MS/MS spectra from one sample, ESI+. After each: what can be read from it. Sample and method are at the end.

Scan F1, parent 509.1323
- 85.001 | 1%
- 134.034 | 1%
- 170.020 | 1%
- 171.032 | 2%
- 182.992 | 2%
- 190.951 | 1%
- 198.019 | 4%
- 201.008 | 1%
- 213.037 | 8% <C9H9O6+>
- 215.051 | 1%
- 226.053 | 1%
- 238.080 | 1%
- 249.061 | 1%
- 303.103 | 1%
- 311.011 | 1%
- 314.044 | 13%
- 317.029 | 15% <C15H9O8+>
- 318.037 | 3%
- 324.025 | 2%
- 327.080 | 1%
- 331.024 | 1%
- 332.047 | 8%
- 333.051 | 1%
- 347.077 | 100% <C17H15O8+>
- 348.082 | 17%
- 416.066 | 2%
- 431.096 | 5% <C21H19O10+ (C2H6O3 lost)>
- 509.130 | 11% <precursor>
Call: C23H25O13+; most likely C23H24O13 as [M+H]+. No structure assigned. Confidence 0.96. It comes off at 2.0 min.

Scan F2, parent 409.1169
- 85.029 | 2%
- 144.056 | 2%
- 175.036 | 2%
- 186.032 | 31%
- 187.037 | 15%
- 188.045 | 2%
- 191.032 | 2%
- 201.054 | 22% <C12H9O3+>
- 202.062 | 4%
- 203.036 | 4% <C11H7O4+>
- 215.033 | 4%
- 216.042 | 8%
- 229.057 | 2%
- 230.018 | 7%
- 230.058 | 18%
- 231.068 | 4% <C13H11O4+>
- 232.038 | 78%
- 233.041 | 10%
- 245.041 | 2%
- 247.017 | 3%
- 247.061 | 100% <C13H11O5+>
- 248.059 | 10%
- 249.078 | 2%
- 261.035 | 5%
- 319.082 | 2%
- 391.102 | 2%
- 394.088 | 2%
- 409.114 | 95% <precursor>
Call: C19H21O10+; most likely C19H20O10 as [M+H]+. No structure assigned. Confidence 0.95. It comes off at 2.1 min.
Ranked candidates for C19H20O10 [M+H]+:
  26% khelloside, COc1c2ccoc2cc2oc(COC3OC(CO)C(O)C(O)C3O)cc(=O)c12
  74% not listed

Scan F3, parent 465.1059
- 85.028 | 5% <C4H5O2+>
- 95.012 | 6% <C5H3O2+>
- 99.007 | 4% <C4H3O3+>
- 107.054 | 7%
- 113.022 | 2%
- 119.045 | 6%
- 121.027 | 3%
- 123.041 | 3%
- 141.018 | 5% <C6H5O4+>
- 147.044 | 32% <C9H7O2+>
- 148.053 | 4%
- 151.007 | 4%
- 168.984 | 4%
- 169.013 | 65% <C7H5O5+>
- 170.011 | 12%
- 181.088 | 3%
- 186.021 | 3%
- 189.055 | 2%
- 203.028 | 3%
- 235.025 | 2%
- 247.055 | 3%
- 266.863 | 4%
- 271.067 | 2%
- 285.036 | 3%
- 289.073 | 100% <C15H13O6+>
- 290.068 | 15%
- 303.054 | 21%
- 377.023 | 2%
Call: The ion is C21H21O12+. Confidence 1.00. It comes off at 2.1 min.

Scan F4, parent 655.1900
- 87.042 | 5%
- 99.046 | 5% <C5H7O2+>
- 137.023 | 5% <C7H5O3+>
- 203.077 | 4%
- 246.091 | 5%
- 286.044 | 4%
- 291.075 | 6%
- 298.052 | 4%
- 301.079 | 12% <C9H17O11+>
- 314.042 | 11%
- 315.039 | 6%
- 316.055 | 38%
- 329.071 | 39% <C10H17O12+>
- 330.069 | 32%
- 331.082 | 100% <C17H15O7+>
- 332.077 | 10%
- 335.052 | 4%
- 363.086 | 6%
- 385.195 | 5%
- 393.186 | 5%
- 435.129 | 6%
- 444.117 | 28%
- 464.117 | 6%
- 476.102 | 6%
- 491.054 | 7%
- 491.122 | 16%
- 492.126 | 63%
- 493.129 | 30%
Call: The ion is C29H35O17+. Confidence 0.91. It comes off at 2.2 min.

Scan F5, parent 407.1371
- 109.029 | 8% <C6H5O2+>
- 127.039 | 4%
- 129.073 | 9%
- 131.017 | 6%
- 147.045 | 3%
- 155.029 | 5%
- 158.039 | 3%
- 160.057 | 5%
- 161.024 | 4%
- 174.921 | 4%
- 175.038 | 22% <C10H7O3+>
- 187.047 | 5% <C4H11O8+>
- 187.077 | 3%
- 189.049 | 5%
- 193.011 | 3%
- 194.038 | 4%
- 198.026 | 3%
- 199.077 | 4%
- 203.044 | 6%
- 203.073 | 10% <C12H11O3+>
- 215.054 | 3%
- 227.072 | 38% <C14H11O3+>
- 228.075 | 10%
- 245.082 | 100% <C14H13O4+>
- 246.092 | 4%
- 273.075 | 15% <C15H13O5+>
- 288.124 | 3%
- 298.053 | 5%
Call: The ion is C20H23O9+. Likely class: Coumarins and derivatives. Confidence 0.98. It comes off at 2.2 min.
Ranked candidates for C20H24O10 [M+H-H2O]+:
  30% Praeroside II, CC1(C)Oc2ccc3ccc(=O)oc3c2C(O)C1OC1OC(CO)C(O)C(O)C1O
  70% not listed

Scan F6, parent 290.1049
- 115.055 | 3%
- 128.062 | 5%
- 129.069 | 4%
- 131.050 | 25% <C9H7O+>
- 132.054 | 2%
- 141.070 | 3%
- 145.066 | 2%
- 159.044 | 7% <C10H7O2+>
- 160.050 | 3%
- 169.064 | 2%
- 171.045 | 4%
- 172.051 | 3%
- 184.054 | 8%
- 185.058 | 3%
- 187.039 | 9% <C11H7O3+>
- 189.055 | 35% <C11H9O3+>
- 190.056 | 3%
- 199.076 | 4%
- 201.054 | 4% <C12H9O3+ (C3H7NO2 lost)>
- 203.072 | 16% <C12H11O3+ (C3H5NO2 lost)>
- 212.048 | 3%
- 213.057 | 2%
- 215.071 | 16% <C13H11O3+ (C2H5NO2 lost)>
- 217.086 | 27% <C13H13O3+ (C2H3NO2 lost)>
- 227.071 | 14% <C14H11O3+ (CH5NO2 lost)>
- 245.081 | 17% <C14H13O4+ (CH3NO lost)>
- 273.077 | 100% <C15H13O5+ (NH3 lost)>
- 274.080 | 12%
Call: C15H16NO5+; most likely C15H12O5 as [M+NH4]+. No structure assigned. Confidence 0.95. It comes off at 2.4 min.
Ranked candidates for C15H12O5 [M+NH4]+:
  15% 7-methoxy-8-(3-methyl-5-oxo-2H-furan-4-yl)chromen-2-one, COc1ccc2ccc(=O)oc2c1C1=C(C)COC1=O
  5% 7-methoxy-8-(4-methyl-5-oxo-2H-furan-3-yl)chromen-2-one, COc1ccc2ccc(=O)oc2c1C1=C(C)C(=O)OC1
  80% not listed

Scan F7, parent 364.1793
- 93.113 | 3%
- 103.055 | 2%
- 115.054 | 2%
- 129.070 | 3%
- 131.047 | 2%
- 133.101 | 2%
- 141.075 | 2%
- 143.050 | 3%
- 147.039 | 9%
- 147.080 | 7% <C10H11O+>
- 148.881 | 3%
- 159.077 | 2%
- 175.039 | 42% <C10H7O3+>
- 176.037 | 3%
- 184.049 | 4%
- 187.035 | 11%
- 188.049 | 2%
- 191.033 | 2%
- 195.028 | 3%
- 199.077 | 2%
- 201.100 | 3%
- 203.070 | 100% <C12H11O3+>
- 204.074 | 13%
- 227.070 | 14%
- 245.081 | 14% <C14H13O4+>
- 286.238 | 3%
- 329.108 | 2%
- 329.143 | 7%
Call: C19H26NO6+; most likely C19H22O6 as [M+NH4]+. No structure assigned. Confidence 0.95. It comes off at 3.4 min.
Ranked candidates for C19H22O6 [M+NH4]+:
  8% CC(C)CC(=O)OC1C(O)c2c(ccc3ccc(=O)oc23)OC1(C)C
  4% CC(C)CC(=O)OC1c2c(ccc3ccc(=O)oc23)OC(C)(C)C1O
  3% CCC(C)C(=O)OC1c2c(ccc3ccc(=O)oc23)OC(C)(C)C1O
  85% not listed

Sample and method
MS platform: Maxis II HD Bruker q-TOF
Study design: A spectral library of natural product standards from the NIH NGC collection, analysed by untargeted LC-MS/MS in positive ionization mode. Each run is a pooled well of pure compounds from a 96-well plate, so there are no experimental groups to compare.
Run type: standard
Material: 7-methoxy-8-(3-methyl-5-oxo-2H-furan-4-yl)chromen-2-one
Study: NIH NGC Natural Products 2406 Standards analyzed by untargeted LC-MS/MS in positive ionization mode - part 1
Keywords: Natural Products, NIH, Standards, Spectral libraries, Pure compounds
